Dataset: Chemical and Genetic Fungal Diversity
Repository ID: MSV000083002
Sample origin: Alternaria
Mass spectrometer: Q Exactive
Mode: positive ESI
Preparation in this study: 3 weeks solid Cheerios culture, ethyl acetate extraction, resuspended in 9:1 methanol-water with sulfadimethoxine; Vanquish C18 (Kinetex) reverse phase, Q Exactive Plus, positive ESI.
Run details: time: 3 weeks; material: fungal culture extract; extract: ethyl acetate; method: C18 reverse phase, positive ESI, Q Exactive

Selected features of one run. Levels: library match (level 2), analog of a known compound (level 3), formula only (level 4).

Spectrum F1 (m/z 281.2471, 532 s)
strong (>30%): 83.0854 [C6H11+] 69.0699 [C5H9+] 95.0854 [C7H11+] 97.1010 [C7H13+] 81.0697 [C6H9+] 67.0542 [C5H7+] 109.1010 [C8H13+] 245.2258 [C18H29+ (2 H2O lost)] 263.2365 [C18H31O+ (H2O lost)] 111.1166 [C8H15+]
Identity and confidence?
Ion formula C18H33O2+; adduct and structure open.

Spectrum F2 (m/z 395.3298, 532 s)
strong (>30%): 69.0698 [C5H9+] 83.0853 [C6H11+]
medium (5-30%): 395.3288 [C28H43O+ (precursor)] 57.0700 [C4H9+] 125.1322 [C9H17+] 251.1788 [C19H23+] 377.3191 [C28H41+ (H2O lost)] 336.3250 211.1476 [C16H19+] 253.1945 [C19H25+]
Best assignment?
Ion formula C28H43O+; adduct and structure open.

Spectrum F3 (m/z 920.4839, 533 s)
strong (>30%): 109.0281 [C6H5O2+]
medium (5-30%): 99.0802 [C6H11O+] 169.0491 [C8H9O4+] 127.0386 [C6H7O3+] 71.0854 [C5H11+] 81.0333 [C5H5O+] 139.0386 [C7H7O3+] 97.0282 [C5H5O2+]
weak (<5%): 110.0314 267.1221
Identity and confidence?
C44H74NO19+; most likely C44H70O19 as [M+NH4]+. No structure assigned. Class: Saccharolipids.

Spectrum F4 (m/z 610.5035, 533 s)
strong (>30%): 277.2155 [C18H29O2+] 483.3066 95.0854 [C7H11+] 81.0698 [C6H9+] 194.1173 [C11H16NO2+] 455.3118 295.2266 [C18H31O3+] 195.1209 67.0542 [C5H7+] 279.2317 [C18H31O2+]
Best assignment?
Ion formula C36H68NO6+; adduct and structure open. Another ion of the same compound would help confirm this.

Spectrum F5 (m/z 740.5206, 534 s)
strong (>30%): 306.2784 [C20H36NO+] 599.5020 [C39H67O4+]
medium (5-30%): 337.2728 [C21H37O3+] 81.0697 [C6H9+] 95.0853 [C7H11+] 67.0542 [C5H7+] 307.2817 600.5054 109.1010 [C8H13+] 69.0698 [C5H9+]
Annotation?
[M+H]+ of PE 36:4, C41H74NO8P (rule-based lipid annotation).

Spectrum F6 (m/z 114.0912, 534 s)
strong (>30%): 114.0912 [C6H12NO+ (precursor)]
medium (5-30%): 69.0335 [C4H5O+ (C2H7N lost)] 69.0699 [C5H9+ (CH3NO lost)]
weak (<5%): 96.0806 [C6H10N+ (H2O lost)] 79.0542 [C6H7+ (H2O + NH3 lost)] 72.0807 [C4H10N+ (C2H2O lost)] 70.0368 70.0651 [C4H8N+ (C2H4O lost)] 97.0647 [C6H9O+ (NH3 lost)] 67.0290
Annotation?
Ion formula C6H12NO+; adduct and structure open.

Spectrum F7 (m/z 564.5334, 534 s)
strong (>30%): 308.2940 [C20H38NO+] 282.2785 [C18H36NO+] 62.0602 [C2H8NO+]
medium (5-30%): 326.3045 [C20H40NO2+] 300.2891 [C18H38NO2+] 309.3002
weak (<5%): 182.1537 327.3076 283.2857 210.1850
Annotation?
C36H70NO3+; most likely C36H69NO3 as [M+H]+. No structure assigned.
Chance of each structure for C36H69NO3 [M+H]+: 19% N-hexadecanoyl-N-(2-hydroxyethyl)octadec-9-enamide, CCCCCCCCC=CCCCCCCCC(=O)N(CCO)C(=O)CCCCCCCCCCCCCCC | 10% CCCCCCCCC=CCCCCCCCC(=O)NCCOC(=O)CCCCCCCCCCCCCCC (in silico) | 7% CCCCCCCCC=CCCCCCCCC(=O)OCCNC(=O)CCCCCCCCCCCCCCC (in silico) | 64% none of these

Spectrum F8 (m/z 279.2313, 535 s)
strong (>30%): 81.0698 [C6H9+] 95.0854 [C7H11+] 67.0542 [C5H7+] 279.2311 [C18H31O2+ (precursor)] 109.1010 [C8H13+] 123.1166 [C9H15+]
medium (5-30%): 137.1323 [C10H17+] 135.1165 [C10H15+] 149.0231 69.0698 [C5H9+]
What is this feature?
Ion formula C18H31O2+; adduct and structure open. Class: Fatty Acyls.

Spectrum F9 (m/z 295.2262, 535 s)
strong (>30%): 277.2158 [C18H29O2+ (H2O lost)] 81.0698 [C6H9+] 71.0855 [C5H11+] 99.0803 [C6H11O+] 151.1115 [C10H15O+] 93.0697 [C7H9+]
medium (5-30%): 67.0542 [C5H7+] 95.0854 [C7H11+] 179.1427 [C12H19O+] 107.0853 [C8H11+]
Best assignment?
Ion formula C18H31O3+; adduct and structure open. Class: Fatty Acyls.

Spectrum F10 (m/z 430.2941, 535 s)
strong (>30%): 214.1069 [C10H16NO4+] 412.2835 [C26H38NO3+ (H2O lost)]
medium (5-30%): 170.1172 [C9H16NO2+ (*c1c(O)c(C(C)CC)n(C)c1O)] 182.1172 [C10H16NO2+] 394.2730 [C26H36NO2+ (2 H2O lost)] 413.2869 430.2936 [C26H40NO4+ (precursor)] 340.2263 [C22H30NO2+ (C4H10O2 lost)] 358.2369 [C22H32NO3+ (*C1C=CC2CC(C)CC(C)C2C1C(=O)c1c(O)c(C(C)CC)n(C)c1O)] 161.1322 [C12H17+]
Identity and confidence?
Level 2: C26H39NO4 | [M+H]+ | Oc1c(C(=O)C2C3C(C)CC(C)CC3C=CC2C2(C)OC2C)c(O)c(C(C)CC)n1C

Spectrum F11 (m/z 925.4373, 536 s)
strong (>30%): 925.4374 [C44H70NaO19+ (precursor)] 109.0282 [C6H5O2+]
medium (5-30%): 99.0802 [C6H11O+] 71.0854 [C5H11+] 127.0387 [C6H7O3+] 865.4151 [C42H66NaO17+ (C2H4O2 lost)] 169.0491 [C8H9O4+] 809.3531 [C38H58NaO17+] 81.0333 [C5H5O+]
weak (<5%): 97.0282 [C5H5O2+]
Which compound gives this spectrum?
C44H70NaO19+; most likely C44H70O19 as [M+Na]+. No structure assigned.

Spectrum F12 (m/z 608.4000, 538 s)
strong (>30%): 194.1172 [C11H16NO2+] 481.3008 [C24H41N4O6+] 453.3061 [C23H41N4O5+] 114.0547 [C5H8NO2+] 608.4002 [C31H54N5O7+ (precursor)] 157.0968 [C7H13N2O2+]
medium (5-30%): 58.0653 [C3H8N+] 100.1119 [C6H14N+] 213.1593 [C11H21N2O2+] 175.1074 [C7H15N2O3+]
Best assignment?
C31H54N5O7+; most likely C31H53N5O7 as [M+H]+. No structure assigned.
Chance of each structure for C31H53N5O7 [M+H]+: 7% CCC(C)C1NC(=O)C2CCCN2C(=O)C(C(C)CC)OC(=O)CCNC(=O)C(C)N(C)C(=O)C(C(C)CC)N(C)C1=O | 6% CCC(C)C1N=C(O)C2CCCN2C(=O)C(CC(C)C)OC(=O)CCN=C(O)C(C)N(C)C(=O)C(C(C)CC)N(C)C1=O | 87% none of these

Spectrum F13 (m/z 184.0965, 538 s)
strong (>30%): 184.0966 [C9H14NO3+ (precursor)] 139.0751 [C8H11O2+ (CH3NO lost)]
medium (5-30%): 125.0595 [C7H9O2+ (C2H5NO lost)] 167.0699 [C9H11O3+ (NH3 lost)] 121.1009 81.0697 [C6H9+] 167.1062 141.9830 166.0856 [C9H12NO2+ (H2O lost)] 117.9794
Best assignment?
Ion formula C9H14NO3+; adduct and structure open.
Chance of each structure for C9H13NO3 [M+H]+: 18% 3-Aipta, CC(=O)C1=C(O)C(C(C)C)NC1=O | 82% none of these

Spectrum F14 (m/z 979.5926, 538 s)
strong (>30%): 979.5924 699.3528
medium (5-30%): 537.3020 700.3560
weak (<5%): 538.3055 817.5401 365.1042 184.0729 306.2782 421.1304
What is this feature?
Unknown.

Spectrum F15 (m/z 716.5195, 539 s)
strong (>30%): 306.2783 [C20H36NO+]
medium (5-30%): 313.2727 [C19H37O3+] 282.2784 [C18H36NO+] 307.2815 575.5012 [C37H67O4+]
weak (<5%): 95.0853 [C7H11+] 57.0700 81.0697 71.0855 69.0698
Best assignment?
[M+H]+ of PE 34:2, C39H74NO8P.

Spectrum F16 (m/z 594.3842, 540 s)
strong (>30%): 194.1172 [C11H16NO2+] 114.0547 [C5H8NO2+] 311.2936 [C20H39O2+] 453.3059 [C23H41N4O5+] 594.3851 [C30H52N5O7+ (precursor)] 481.3003 [C24H41N4O6+] 157.0968 [C7H13N2O2+]
medium (5-30%): 439.2906 [C22H39N4O5+] 196.1692 [C12H22NO+] 467.2845 [C23H39N4O6+]
Identity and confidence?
C30H52N5O7+; most likely C30H51N5O7 as [M+H]+. No structure assigned.
Chance of each structure for C30H51N5O7 [M+H]+: 30% Destruxin B, CCC(C)C1N=C(O)C2CCCN2C(=O)C(CC(C)C)OC(=O)CCN=C(O)C(C)N(C)C(=O)C(C(C)C)N(C)C1=O | 5% Bursaphelocide-B, CCC(C)C1N=C(O)C2CCCN2C(=O)C(C(C)CC)OC(=O)CCN=C(O)C(C)N(C)C(=O)C(C(C)C)N(C)C1=O | 3% CCC(C)C1OC(=O)CCNC(=O)C(C)N(C)C(=O)C(C(C)C)N(C)C(=O)C(CC(C)C)NC(=O)C2CCCN2C1=O | 62% none of these

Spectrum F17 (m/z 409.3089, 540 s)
strong (>30%): 409.3089 [C28H41O2+ (precursor)] 69.0698 [C5H9+] 189.0907 [C12H13O2+] 285.1842 [C19H25O2+]
medium (5-30%): 83.0853 [C6H11+] 133.1009 [C10H13+] 57.0701 [C4H9+] 283.1688 [C19H23O2+] 339.2307 [C23H31O2+ (C5H10 lost)] 107.0853 [C8H11+]
Annotation?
Ion formula C28H41O2+; adduct and structure open.

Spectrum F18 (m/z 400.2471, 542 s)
strong (>30%): 201.1634 [C15H21+] 196.0966 [C10H14NO3+] 400.2454 [C24H34NO4+ (precursor)]
medium (5-30%): 145.1009 [C11H13+] 105.0697 [C8H9+] 382.2351 107.0853 [C8H11+] 178.0859 [C10H12NO2+] 159.1165 [C12H15+] 84.0443 [C4H6NO+]
Identity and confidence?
[M+H]+ of C24H33NO4. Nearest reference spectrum Altersetin, CC=CC=CC1C=CC2CC(C)CCC2C1(C)C(O)=C1C(=O)C(C(C)O)N=C1O; the fit is partial, so an isomer is as likely. Alternative with the same formula: CC=CC=CC1C=CC2CC(C)CCC2C1(C)C(=O)c1c(O)[nH]c(C(C)O)c1O.

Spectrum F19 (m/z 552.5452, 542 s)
strong (>30%): 170.1535 [C10H20NO+] 552.5453 [C34H70N3O2+ (precursor)]
medium (5-30%): 366.3720 [C24H48NO+] 184.1692 [C11H22NO+]
weak (<5%): 171.1570 113.0958 [C7H13O+] 72.0807 535.5201 534.5345 241.2268
What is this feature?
C34H70N3O2+; most likely C34H69N3O2 as [M+H]+. No structure assigned. Class: Fatty Acyls.
Chance of each structure for C34H69N3O2 [M+H]+: 12% CCCCCCCCCCCCCCCCCCCC(=O)NCCCCNCCCNC(=O)CCCCCC (in silico) | 88% none of these

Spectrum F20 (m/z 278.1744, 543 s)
strong (>30%): 278.1745 [C16H24NO3+ (precursor)]
medium (5-30%): 140.0340 [C6H6NO3+] 81.0698 [C6H9+] 95.0854 [C7H11+] 67.0542 [C5H7+] 109.1010 [C8H13+] 154.0495 [C7H8NO3+]
weak (<5%): 123.1166 [C9H15+] 93.0697 [C7H9+] 208.0965 [C11H14NO3+ (C5H10 lost)]
Identity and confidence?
C16H24NO3+; most likely C16H23NO3 as [M+H]+. No structure assigned.
Chance of each structure for C16H23NO3 [M+H]+: 18% Cordypyridone B, C=CC1(C)CC(C)CC(C)C1c1c(O)ccn(O)c1=O | 8% CC1CC(C)C2c3c(ccn(O)c3=O)OC(C)C2(C)C1 | 4% Asperpyridone A, COn1ccc2c(c1=O)C1C(C)CC(C)CC1C(C)O2 | 4% Hypocrellutin A, CC1CC(C)C2c3c(ccn(O)c3=O)OC(C)(C1)C2C | 3% Methyl pyridoxatin, C=CC1CC(C)CC(C)C1c1c(O)ccn(OC)c1=O | 63% none of these
